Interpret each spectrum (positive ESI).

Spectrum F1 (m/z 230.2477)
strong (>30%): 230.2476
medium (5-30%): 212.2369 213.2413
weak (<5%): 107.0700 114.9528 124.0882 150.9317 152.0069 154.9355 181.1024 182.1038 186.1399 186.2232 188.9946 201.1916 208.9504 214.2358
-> The ion is C14H32NO+. (p = 0.93). RT = 4.9 min.
Assigned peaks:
m/z 186.2232 C12H28N+ loss of C2H4O
m/z 212.2369 C14H30N+ loss of H2O
m/z 230.2476 C14H32NO+ (precursor)

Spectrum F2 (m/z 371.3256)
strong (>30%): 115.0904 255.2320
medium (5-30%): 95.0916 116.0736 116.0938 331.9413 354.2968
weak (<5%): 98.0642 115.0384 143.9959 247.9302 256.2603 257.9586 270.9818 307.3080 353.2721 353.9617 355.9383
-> The ion is C21H43N2O3+. (p = 0.94). RT = 5.7 min.
Assigned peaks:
m/z 255.2320 C16H31O2+

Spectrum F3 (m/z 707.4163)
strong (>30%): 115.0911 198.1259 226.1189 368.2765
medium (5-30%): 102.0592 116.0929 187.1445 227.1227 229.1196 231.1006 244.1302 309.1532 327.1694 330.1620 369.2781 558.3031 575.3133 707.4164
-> Best formula C41H51FN8O2 as [M+H]+; not identified further. RT = 5.8 min.
Assigned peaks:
m/z 115.0911 C7H12F+
m/z 187.1445 C9H19N2O2+
m/z 198.1259 C9H16N3O2+
m/z 309.1532 C18H18FN4+
m/z 707.4164 C41H52FN8O2+ (precursor)

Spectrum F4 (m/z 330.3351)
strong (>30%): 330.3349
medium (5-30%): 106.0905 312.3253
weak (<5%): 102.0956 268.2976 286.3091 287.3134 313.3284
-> The ion is C20H44NO2+. Class: Fatty Acyls. (p = 1.00). RT = 6.0 min.
Assigned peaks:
m/z 286.3091 C18H40NO+ loss of C2H4O
m/z 312.3253 C20H42NO+ loss of H2O
m/z 330.3349 C20H44NO2+ (precursor)

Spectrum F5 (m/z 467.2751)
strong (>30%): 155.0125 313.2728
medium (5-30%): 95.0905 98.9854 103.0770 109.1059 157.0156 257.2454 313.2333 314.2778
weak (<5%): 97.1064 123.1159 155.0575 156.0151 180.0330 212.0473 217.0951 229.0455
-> The ion is C22H44O8P+. Class: Glycerophospholipids. (p = 0.95). RT = 6.1 min.
Assigned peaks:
m/z 98.9854 H4O4P+
m/z 103.0770 C5H11O2+
m/z 313.2728 C19H37O3+

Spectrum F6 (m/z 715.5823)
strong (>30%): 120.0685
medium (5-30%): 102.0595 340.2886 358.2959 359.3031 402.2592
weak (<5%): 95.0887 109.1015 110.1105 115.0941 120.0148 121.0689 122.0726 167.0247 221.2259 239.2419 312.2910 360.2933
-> The ion is C40H79N2O8+. Class: Carboxylic acids and derivatives. (p = 0.99). RT = 6.8 min.
Assigned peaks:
m/z 358.2959 C20H40NO4+
Structure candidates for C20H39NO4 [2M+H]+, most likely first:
Thr-C16:0, CCCCCCCCCCCCCCCC(=O)NC(C(=O)O)C(C)O: 25%
not listed: 75%

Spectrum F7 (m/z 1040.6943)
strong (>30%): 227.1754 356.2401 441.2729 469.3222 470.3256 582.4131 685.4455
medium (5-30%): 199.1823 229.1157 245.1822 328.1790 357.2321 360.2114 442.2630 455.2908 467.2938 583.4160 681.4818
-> Likely formula C52H93N7O14 ([M+H]+, ion C52H94N7O14+). Class: Carboxylic acids and derivatives. (p = 0.92). RT = 6.9 min.
Assigned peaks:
m/z 199.1823 C11H23N2O+
m/z 227.1754 C12H23N2O2+
m/z 229.1157 C5H17N4O6+
Structure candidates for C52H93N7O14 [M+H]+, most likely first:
CC(C)CCCCCCCCC(O)CC(=O)NC(CCC(=O)O)C(=O)NC(CC(C)C)C(=O)NC(CC(C)C)C(=O)NC(C(=O)NC(CC(=O)O)C(=O)NC(CC(C)C)C(=O)NC(CC(C)C)C(=O)O)C(C)C: 9%
Gageostatin A, CCC(C)CCCCCCCC(O)CC(=O)NC(CCC(=O)O)C(=O)NC(CC(C)C)C(=O)NC(CC(C)C)C(=O)NC(C(=O)NC(CC(=O)O)C(=O)NC(CC(C)C)C(=O)NC(CC(C)C)C(=O)O)C(C)C: 8%
CCCCCCCCCCCC(O)CC(=O)NC(CCC(=O)O)C(=O)NC(CC(C)C)C(=O)NC(CC(C)C)C(=O)NC(C(=O)NC(CC(=O)O)C(=O)NC(CC(C)C)C(=O)NC(CC(C)C)C(=O)O)C(C)C: 7%
not listed: 76%

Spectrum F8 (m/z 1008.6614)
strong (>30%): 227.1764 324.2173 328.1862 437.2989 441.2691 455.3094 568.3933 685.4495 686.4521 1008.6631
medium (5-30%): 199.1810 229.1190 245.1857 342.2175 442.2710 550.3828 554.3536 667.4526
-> Surfactin A, CC(C)CCCCCCCC1CC(=O)NC(CCC(=O)O)C(=O)NC(CC(C)C)C(=O)NC(CC(C)C)C(=O)NC(C(C)C)C(=O)NC(CC(=O)O)C(=O)NC(CC(C)C)C(=O)NC(CC(C)C)C(=O)O1 or a close isomer (C51H89N7O13, [M+H]+). Class: Peptidomimetics. (p = 0.90). RT = 7.4 min.
Assigned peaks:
m/z 199.1810 C11H23N2O+
m/z 227.1764 C12H23N2O2+
m/z 245.1857 C12H25N2O3+
m/z 1008.6631 C51H90N7O13+ (precursor)
Structure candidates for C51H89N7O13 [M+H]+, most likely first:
Surfactin A, CC(C)CCCCCCCC1CC(=O)NC(CCC(=O)O)C(=O)NC(CC(C)C)C(=O)NC(CC(C)C)C(=O)NC(C(C)C)C(=O)NC(CC(=O)O)C(=O)NC(CC(C)C)C(=O)NC(CC(C)C)C(=O)O1: 14%
CCC(C)CCCCCCC1CC(=O)NC(CCC(=O)O)C(=O)NC(CC(C)C)C(=O)NC(CC(C)C)C(=O)NC(C(C)C)C(=O)NC(CC(=O)O)C(=O)NC(CC(C)C)C(=O)NC(CC(C)C)C(=O)O1: 7%
CCC(C)C1NC(=O)C(CC(C)C)NC(=O)C(CC(=O)O)NC(=O)C(C(C)C)NC(=O)C(CC(C)C)NC(=O)C(CC(C)C)NC(=O)C(CCC(=O)O)NC(=O)CC(CCCCCCCC(C)C)OC1=O: 5%
not listed: 74%

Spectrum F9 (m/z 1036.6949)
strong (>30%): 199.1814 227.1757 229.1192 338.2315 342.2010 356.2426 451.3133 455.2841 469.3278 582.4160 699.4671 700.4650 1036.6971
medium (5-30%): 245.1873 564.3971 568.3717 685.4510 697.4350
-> Likely formula C53H93N7O13 ([M+H]+, ion C53H94N7O13+). Class: Peptidomimetics. (p = 0.90). RT = 7.7 min.
Assigned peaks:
m/z 199.1814 C11H23N2O+
m/z 227.1757 C12H23N2O2+
m/z 245.1873 C12H25N2O3+
m/z 1036.6971 C53H94N7O13+ (precursor)

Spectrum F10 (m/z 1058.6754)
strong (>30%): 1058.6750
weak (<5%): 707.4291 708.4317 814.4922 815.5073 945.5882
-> Likely formula C53H93N7O13 ([M+Na]+, ion C53H93N7NaO13+). Class: Peptidomimetics. (p = 0.95). RT = 7.8 min.
Structure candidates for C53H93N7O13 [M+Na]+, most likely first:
Surfactin C, CC(C)CCCCCCCCCC1CC(O)=NC(CCC(=O)O)C(O)=NC(CC(C)C)C(O)=NC(CC(C)C)C(O)=NC(C(C)C)C(O)=NC(CC(=O)O)C(O)=NC(CC(C)C)C(O)=NC(CC(C)C)C(=O)O1: 5%
CCCCCCCCCCCCC1CC(=O)NC(CCC(=O)O)C(=O)NC(CC(C)C)C(=O)NC(CC(C)C)C(=O)NC(C(C)C)C(=O)NC(CC(=O)O)C(=O)NC(CC(C)C)C(=O)NC(CC(C)C)C(=O)O1: 4%
CCC(C)CCCCCCCCC1CC(O)=NC(CCC(=O)O)C(O)=NC(CC(C)C)C(O)=NC(CC(C)C)C(O)=NC(C(C)C)C(O)=NC(CC(=O)O)C(O)=NC(CC(C)C)C(O)=NC(CC(C)C)C(=O)O1: 4%
CCC(C)CCCCCCCCC1CC(=O)NC(CCC(=O)O)C(=O)NC(CC(C)C)C(=O)NC(CC(C)C)C(=O)NC(C(C)C)C(=O)NC(CC(=O)O)C(=O)NC(CC(C)C)C(=O)NC(C(C)CC)C(=O)O1: 3%
not listed: 84%

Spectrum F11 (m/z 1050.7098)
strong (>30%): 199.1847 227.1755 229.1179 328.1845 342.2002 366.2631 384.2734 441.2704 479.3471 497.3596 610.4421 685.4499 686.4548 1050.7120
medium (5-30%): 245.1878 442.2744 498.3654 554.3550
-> Surfactin D, CC(C)CCCCCCCCCCC1CC(=O)NC(CCC(=O)O)C(=O)NC(CC(C)C)C(=O)NC(CC(C)C)C(=O)NC(C(C)C)C(=O)NC(CC(=O)O)C(=O)NC(CC(C)C)C(=O)NC(CC(C)C)C(=O)O1 or a close isomer (C54H95N7O13, [M+H]+). Class: Peptidomimetics. (p = 0.91). RT = 8.1 min.
Assigned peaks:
m/z 227.1755 C12H23N2O2+
m/z 229.1179 C10H17N2O4+
m/z 245.1878 C12H25N2O3+
m/z 1050.7120 C54H96N7O13+ (precursor)
Structure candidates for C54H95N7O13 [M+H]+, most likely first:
Surfactin D, CC(C)CCCCCCCCCCC1CC(=O)NC(CCC(=O)O)C(=O)NC(CC(C)C)C(=O)NC(CC(C)C)C(=O)NC(C(C)C)C(=O)NC(CC(=O)O)C(=O)NC(CC(C)C)C(=O)NC(CC(C)C)C(=O)O1: 5%
CCCCCCCCCCCCCC1CC(=O)NC(CCC(=O)O)C(=O)NC(CC(C)C)C(=O)NC(CC(C)C)C(=O)NC(C(C)C)C(=O)NC(CC(=O)O)C(=O)NC(CC(C)C)C(=O)NC(CC(C)C)C(=O)O1 (in silico): 4%
CCCC1NC(=O)C(CCC(=O)O)NC(=O)CC(CCCCCCCCCCCC(C)C)OC(=O)C(C(C)C)NC(=O)C(CC(C)C)NC(=O)C(CC(=O)O)NC(=O)C(CC(C)C)NC(=O)C(CC(C)C)NC1=O: 4%
not listed: 87%

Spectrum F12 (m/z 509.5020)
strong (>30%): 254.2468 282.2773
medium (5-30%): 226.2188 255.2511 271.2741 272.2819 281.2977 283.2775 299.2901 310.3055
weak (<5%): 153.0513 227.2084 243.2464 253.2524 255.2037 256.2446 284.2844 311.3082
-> Likely formula C32H64N2O2 ([M+H]+, ion C32H65N2O2+). Class: Fatty Acyls. (p = 0.93). RT = 9.7 min.
Assigned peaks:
m/z 226.2188 C14H28NO+
m/z 253.2524 C17H33O+
m/z 254.2468 C16H32NO+
m/z 271.2741 C16H35N2O+
m/z 281.2977 C18H37N2+
m/z 283.2775 C17H35N2O+
Structure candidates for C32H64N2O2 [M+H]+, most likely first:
N-[2-(tetradecanoylamino)ethyl]hexadecanamide, CCCCCCCCCCCCCCCC(=O)NCCNC(=O)CCCCCCCCCCCCC: 50%
not listed: 50%

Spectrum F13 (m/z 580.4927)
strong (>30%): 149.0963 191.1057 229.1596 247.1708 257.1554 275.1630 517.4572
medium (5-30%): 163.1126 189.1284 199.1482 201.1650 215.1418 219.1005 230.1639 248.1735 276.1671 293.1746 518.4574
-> The ion is C35H66NO5+. (p = 0.98). RT = 9.8 min.
Assigned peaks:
m/z 149.0963 C10H13O+
m/z 163.1126 C11H15O+
m/z 189.1284 C13H17O+
m/z 191.1057 C12H15O2+
m/z 199.1482 C15H19+
m/z 201.1650 C15H21+
m/z 215.1418 C15H19O+
m/z 219.1005 C13H15O3+
m/z 229.1596 C16H21O+
m/z 247.1708 C16H23O2+
m/z 257.1554 C17H21O2+
m/z 275.1630 C17H23O3+
m/z 293.1746 C17H25O4+
m/z 518.4574 C33H60NO3+ loss of C2H6O2

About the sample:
Organism or sample type: Bacillus subtilis
Acquired on: maXis
Strain: EA-CB0015
Genotype: morphotype ML
Title: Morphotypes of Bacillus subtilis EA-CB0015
